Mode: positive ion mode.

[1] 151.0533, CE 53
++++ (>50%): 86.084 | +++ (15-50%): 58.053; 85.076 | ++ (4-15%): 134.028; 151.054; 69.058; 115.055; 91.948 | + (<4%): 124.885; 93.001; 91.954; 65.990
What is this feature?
Likely formula C4H10N2O2S ([M+H]+, ion C4H11N2O2S+). (p = 0.97). Retention 11.2 min.
Annotated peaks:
  85.076 = C4H9N2+ (H2O2S lost)
  134.028 = C4H8NO2S+ (NH3 lost)
  151.054 = C4H11N2O2S+ (precursor)

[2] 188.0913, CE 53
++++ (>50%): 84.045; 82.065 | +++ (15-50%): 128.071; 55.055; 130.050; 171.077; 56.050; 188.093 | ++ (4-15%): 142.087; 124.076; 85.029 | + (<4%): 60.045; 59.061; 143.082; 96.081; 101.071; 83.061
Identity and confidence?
Likely formula C8H13NO4 ([M+H]+, ion C8H14NO4+). Class: Carboxylic acids and derivatives. (p = 0.98). Retention 11.2 min.
Chance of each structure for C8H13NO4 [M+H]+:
  2-(prop-1-en-2-ylamino)pentanedioic acid, C=C(C)NC(CCC(=O)O)C(=O)O, p=0.17
  2-(prop-1-enylamino)pentanedioic acid, CC=CNC(CCC(=O)O)C(=O)O, p=0.09
  2-amino-5-oxo-5-prop-2-enoxypentanoic acid, C=CCOC(=O)CCC(N)C(=O)O, p=0.08
  2-(cyclopropylamino)pentanedioic acid, O=C(O)CCC(NC1CC1)C(=O)O, p=0.08
  not listed, p=0.58
Annotated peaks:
  55.055 = C4H7+ (C4H7NO4 lost)
  56.050 = C3H6N+ (C5H8O4 lost)
  82.065 = C5H8N+ (C3H6O4 lost)
  84.045 = C4H6NO+ (C4H8O3 lost)
  85.029 = C4H5O2+ (C4H9NO2 lost)
  124.076 = C7H10NO+ (CH2O2 + H2O lost)
  128.071 = C6H10NO2+ (C2H4O2 lost)
  130.050 = C5H8NO3+ (C3H6O lost)
  142.087 = C7H12NO2+ (CH2O2 lost)
  188.093 = C8H14NO4+ (precursor)

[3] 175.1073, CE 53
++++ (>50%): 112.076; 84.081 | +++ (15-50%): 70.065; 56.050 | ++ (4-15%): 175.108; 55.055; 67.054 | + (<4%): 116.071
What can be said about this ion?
Ion formula C7H15N2O3+; adduct and structure open. Class: Carboxylic acids and derivatives. (p = 0.99). Retention 11.2 min.
Chance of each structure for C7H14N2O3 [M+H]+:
  N-epsilon-Formyl-L-lysine, NC(CCCCNC=O)C(=O)O, p=0.27
  not listed, p=0.73
Annotated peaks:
  55.055 = C4H7+ (C3H8N2O3 lost)
  56.050 = C3H6N+ (C4H9NO3 lost)
  67.054 = C5H7+ (C2H8N2O3 lost)
  70.065 = C4H8N+ (C3H7NO3 lost)
  84.081 = C5H10N+ (C2H5NO3 lost)
  112.076 = C6H10NO+ (CH5NO2 lost)
  175.108 = C7H15N2O3+ (precursor)

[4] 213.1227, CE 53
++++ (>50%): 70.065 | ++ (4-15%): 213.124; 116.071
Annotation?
Likely formula C10H16N2O3 ([M+H]+, ion C10H17N2O3+). Class: Carboxylic acids and derivatives. (p = 0.99). Retention 11.3 min.
Chance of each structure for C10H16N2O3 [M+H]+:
  Pro-Pro, O=C(O)C1CCCN1C(=O)C1CCCN1, p=0.49
  not listed, p=0.51
Annotated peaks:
  70.065 = C4H8N+ (C6H9NO3 lost)
  116.071 = C5H10NO2+ (C5H7NO lost)
  213.124 = C10H17N2O3+ (precursor)

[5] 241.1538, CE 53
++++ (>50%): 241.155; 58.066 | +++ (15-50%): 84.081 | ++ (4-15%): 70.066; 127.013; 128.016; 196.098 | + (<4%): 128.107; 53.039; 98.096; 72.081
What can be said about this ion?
Ion formula C12H21N2O3+; adduct and structure open. Class: Carboxylic acids and derivatives. (p = 1.00). Retention 11.3 min.
Chance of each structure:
  N,N-dimethyl-prolyl-proline, C[N+]1(C)CCCC1C(=O)N1CCCC1C(=O)O as [M]+, p=0.30
  CN(C)CCC=CC(=O)N1CCCC1C(=O)O as [M+H]+ (in silico), p=0.03
  not listed, p=0.67
Annotated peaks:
  58.066 = C3H8N+ (C9H13NO3 lost)
  70.066 = C4H8N+ (C8H13NO3 lost)
  84.081 = C5H10N+ (C7H11NO3 lost)
  128.107 = C7H14NO+ (C5H7NO2 lost)
  196.098 = C10H14NO3+ (C2H7N lost)
  241.155 = C12H21N2O3+ (precursor)

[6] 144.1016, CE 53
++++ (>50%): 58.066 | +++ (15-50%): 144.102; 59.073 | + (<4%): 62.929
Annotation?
Ion formula C7H14NO2+; adduct and structure open. (p = 1.00). Retention 11.5 min.
Annotated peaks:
  58.066 = C3H8N+ (C4H6O2 lost)
  144.102 = C7H14NO2+ (precursor)

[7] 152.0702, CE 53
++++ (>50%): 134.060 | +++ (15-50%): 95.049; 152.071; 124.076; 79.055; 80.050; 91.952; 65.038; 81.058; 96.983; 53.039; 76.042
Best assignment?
Ion formula C8H10NO2+; adduct and structure open. (p = 1.00). Retention 13.3 min.
Annotated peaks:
  53.039 = C4H5+ (C4H5NO2 lost)
  65.038 = C5H5+ (C3H5NO2 lost)
  79.055 = C6H7+ (C2H3NO2 lost)
  80.050 = C5H6N+ (C3H4O2 lost)
  95.049 = C6H7O+ (C2H3NO lost)
  124.076 = C7H10NO+ (CO lost)
  134.060 = C8H8NO+ (H2O lost)
  152.071 = C8H10NO2+ (precursor)

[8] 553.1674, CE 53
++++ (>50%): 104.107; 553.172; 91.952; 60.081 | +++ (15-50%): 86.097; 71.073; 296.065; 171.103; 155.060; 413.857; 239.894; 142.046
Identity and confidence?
Ion formula C16H40KN2O12P2+; adduct and structure open. This ion alone may not settle the call. (p = 0.93). Retention 14.0 min.
Annotated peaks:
  60.081 = C3H10N+
  86.097 = C5H12N+
  104.107 = C5H14NO+
  171.103 = C9H15O3+
  239.894 = CKNO9P+
  553.172 = C16H40KN2O12P2+ (precursor)

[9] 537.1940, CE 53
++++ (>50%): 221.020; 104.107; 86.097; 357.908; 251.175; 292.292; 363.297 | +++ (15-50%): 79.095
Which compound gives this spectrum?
[2M+Na]+ of C8H20NO6P: Glycero-3-phosphocholine, C[N+](C)(C)CCOP(=O)([O-])OCC(O)CO. Class: Glycerophospholipids. This ion alone may not settle the call. (p = 0.91). Retention 14.2 min.
Annotated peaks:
  86.097 = C5H12N+
  104.107 = C5H14NO+ choline
  251.175 = C14H23N2O2+

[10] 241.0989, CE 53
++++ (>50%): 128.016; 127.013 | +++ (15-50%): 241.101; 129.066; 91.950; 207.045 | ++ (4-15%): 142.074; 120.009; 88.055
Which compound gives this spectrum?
No annotation. Retention 14.9 min.

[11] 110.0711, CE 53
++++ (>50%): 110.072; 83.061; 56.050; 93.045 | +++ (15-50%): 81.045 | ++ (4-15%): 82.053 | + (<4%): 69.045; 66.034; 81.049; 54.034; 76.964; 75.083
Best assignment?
Ion formula C5H8N3+; adduct and structure open. Possibly formed in the source. (p = 1.00). Retention 16.0 min.
Annotated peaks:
  56.050 = C3H6N+ (C2H2N2 lost)
  81.045 = C4H5N2+ (CH3N lost)
  83.061 = C4H7N2+ (HCN lost)
  93.045 = C5H5N2+ (NH3 lost)
  110.072 = C5H8N3+ (precursor)

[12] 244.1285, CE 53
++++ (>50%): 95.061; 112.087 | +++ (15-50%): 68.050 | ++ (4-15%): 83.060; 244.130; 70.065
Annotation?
Likely formula C10H17N3O4 ([M+H]+, ion C10H18N3O4+). (p = 0.99). Retention 17.4 min.
Annotated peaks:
  68.050 = C4H6N+ (C6H12N2O4 lost)
  70.065 = C4H8N+ (C6H10N2O4 lost)
  83.060 = C4H7N2+ (C6H11NO4 lost)
  95.061 = C5H7N2+ (C5H11NO4 lost)
  112.087 = C5H10N3+ (C5H8O4 lost)
  244.130 = C10H18N3O4+ (precursor)

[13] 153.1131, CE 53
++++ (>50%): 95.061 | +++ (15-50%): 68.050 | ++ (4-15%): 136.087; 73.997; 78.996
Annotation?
Ion formula C7H13N4+; adduct and structure open. (p = 1.00). Retention 17.4 min.
Annotated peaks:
  68.050 = C4H6N+ (C3H7N3 lost)
  95.061 = C5H7N2+ (C2H6N2 lost)
  136.087 = C7H10N3+ (NH3 lost)

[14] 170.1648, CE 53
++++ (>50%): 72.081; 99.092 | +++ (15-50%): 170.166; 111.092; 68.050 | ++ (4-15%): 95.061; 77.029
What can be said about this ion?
Ion formula C9H20N3+; adduct and structure open. (p = 1.00). Retention 17.8 min.
Annotated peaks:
  68.050 = C4H6N+ (C5H14N2 lost)
  72.081 = C4H10N+ (C5H10N2 lost)
  99.092 = C5H11N2+ (C4H9N lost)
  111.092 = C6H11N2+ (C3H9N lost)
  170.166 = C9H20N3+ (precursor)

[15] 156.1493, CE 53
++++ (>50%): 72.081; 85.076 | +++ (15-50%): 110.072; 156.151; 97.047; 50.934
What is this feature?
Likely formula C8H17N3 ([M+H]+, ion C8H18N3+). (p = 0.93). Retention 18.7 min.
Annotated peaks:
  72.081 = C4H10N+ (C4H8N2 lost)
  85.076 = C4H9N2+ (C4H9N lost)
  156.151 = C8H18N3+ (precursor)

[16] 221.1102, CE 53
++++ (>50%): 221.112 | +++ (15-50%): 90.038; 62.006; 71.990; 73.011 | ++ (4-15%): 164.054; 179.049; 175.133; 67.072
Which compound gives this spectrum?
Likely formula C12H16N2S ([M+H]+, ion C12H17N2S+). Class: Benzene and substituted derivatives. (p = 0.97). Retention 20.8 min.
Chance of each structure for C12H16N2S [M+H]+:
  Xylazine, Cc1cccc(C)c1NC1=NCCCS1, p=0.48
  not listed, p=0.52
Annotated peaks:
  62.006 = CH4NS+ (C11H13N lost)
  71.990 = C2H2NS+ (C10H15N lost)
  73.011 = C3H5S+ (C9H12N2 lost)
  90.038 = C3H8NS+ (C9H9N lost)
  164.054 = C9H10NS+ (C3H7N lost)
  221.112 = C12H17N2S+ (precursor)

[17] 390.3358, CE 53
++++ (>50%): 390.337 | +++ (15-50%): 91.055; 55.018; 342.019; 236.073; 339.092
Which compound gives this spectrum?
Ion formula C25H44NO2+; adduct and structure open. (p = 0.92). Retention 28.9 min.
Annotated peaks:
  55.018 = C3H3O+
  91.055 = C7H7+
  390.337 = C25H44NO2+ (precursor)

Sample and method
Organism or sample type: Rattus norvegicus
Acquired on: Thermo Q Exactive Orbitrap
Treatment: vehicle (saline)
Time: 3 weeks treatment
Material: serum
Health: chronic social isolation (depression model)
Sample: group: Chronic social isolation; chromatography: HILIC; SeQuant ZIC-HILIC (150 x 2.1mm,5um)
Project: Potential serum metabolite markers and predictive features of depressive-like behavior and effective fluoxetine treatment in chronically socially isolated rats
